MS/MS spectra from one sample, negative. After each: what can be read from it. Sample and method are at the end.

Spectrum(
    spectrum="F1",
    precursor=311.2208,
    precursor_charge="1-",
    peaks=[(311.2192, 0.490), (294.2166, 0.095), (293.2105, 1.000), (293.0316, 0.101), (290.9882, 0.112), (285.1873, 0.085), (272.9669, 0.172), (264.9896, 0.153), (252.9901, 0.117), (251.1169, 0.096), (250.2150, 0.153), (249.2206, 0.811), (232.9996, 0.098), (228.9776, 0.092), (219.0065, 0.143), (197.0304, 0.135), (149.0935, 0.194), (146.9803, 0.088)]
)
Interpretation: Composition C18H31O4-; not identified further. Likely class: Fatty Acyls. (p = 1.00). tR 480 s. CE 22.
Peak assignments: 311.2192: C18H31O4- precursor | 293.2105: C18H29O3- loss of H2O | 249.2206: C17H29O- loss of CH2O3

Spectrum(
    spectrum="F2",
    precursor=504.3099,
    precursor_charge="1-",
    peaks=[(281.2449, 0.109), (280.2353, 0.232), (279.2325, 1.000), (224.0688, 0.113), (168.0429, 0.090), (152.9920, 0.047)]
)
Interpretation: Ion C25H47NO7P-, likely [M-H]- of C25H48NO7P; structure open. (p = 0.95). tR 526 s. CE 38.
Candidates for C25H48NO7P [M-H]-, with the chance of each: CCCCCC=CCC=CCCCCCCCC(=O)OCC(O)COP(=O)(O)OCCN(C)C (in silico) 0.13 | CCCCCC=CCC=CCCCCCCCC(=O)OC(CO)COP(=O)(O)OCCN(C)C 0.13 | none of these 0.74
Peak assignments: 281.2449: C18H33O2-

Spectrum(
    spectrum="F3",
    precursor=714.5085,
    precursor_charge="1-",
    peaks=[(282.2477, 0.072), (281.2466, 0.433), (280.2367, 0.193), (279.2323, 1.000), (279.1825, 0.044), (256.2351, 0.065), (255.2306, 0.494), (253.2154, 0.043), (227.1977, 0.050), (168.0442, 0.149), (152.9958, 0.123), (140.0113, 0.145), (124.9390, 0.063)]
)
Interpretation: Ion C39H73NO8P-, likely [M-H]- of C39H74NO8P; structure open. (p = 0.90). tR 656 s. CE 54.7.
Peak assignments: 281.2466: C18H33O2- | 279.2323: C18H31O2- | 255.2306: C16H31O2- | 253.2154: C16H29O2- | 168.0442: C11H6NO- | 140.0113: C2H7NO4P-

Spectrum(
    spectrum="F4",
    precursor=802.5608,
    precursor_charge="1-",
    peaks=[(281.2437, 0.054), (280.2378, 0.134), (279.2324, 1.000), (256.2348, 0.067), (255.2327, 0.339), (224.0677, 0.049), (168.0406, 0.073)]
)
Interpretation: [M+HCOO]- of PC 34:2, C42H80NO8P. (p = 0.95). tR 659 s. CE 62.
Peak assignments: 224.0677: C7H15NO5P-

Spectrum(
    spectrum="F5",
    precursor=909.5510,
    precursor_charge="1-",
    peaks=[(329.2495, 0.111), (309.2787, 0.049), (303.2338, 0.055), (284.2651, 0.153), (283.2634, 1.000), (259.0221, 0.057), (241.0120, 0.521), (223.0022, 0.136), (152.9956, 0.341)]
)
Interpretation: Ion C49H82O13P-, likely [M-H]- of C49H83O13P; structure open. (p = 0.95). tR 684 s. CE 70.3.
Peak assignments: 309.2787: C20H37O2- | 283.2634: C18H35O2- | 259.0221: C13H7O6-

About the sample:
Sample origin: Homo sapiens
Acquired on: Agilent 6550 QTOF
Clinical group: unexplained infertility
Method: RPLC negative mode
Material: follicular fluid
Sample metadata: sample source: Follicular fluid; fertility status: UI
Project: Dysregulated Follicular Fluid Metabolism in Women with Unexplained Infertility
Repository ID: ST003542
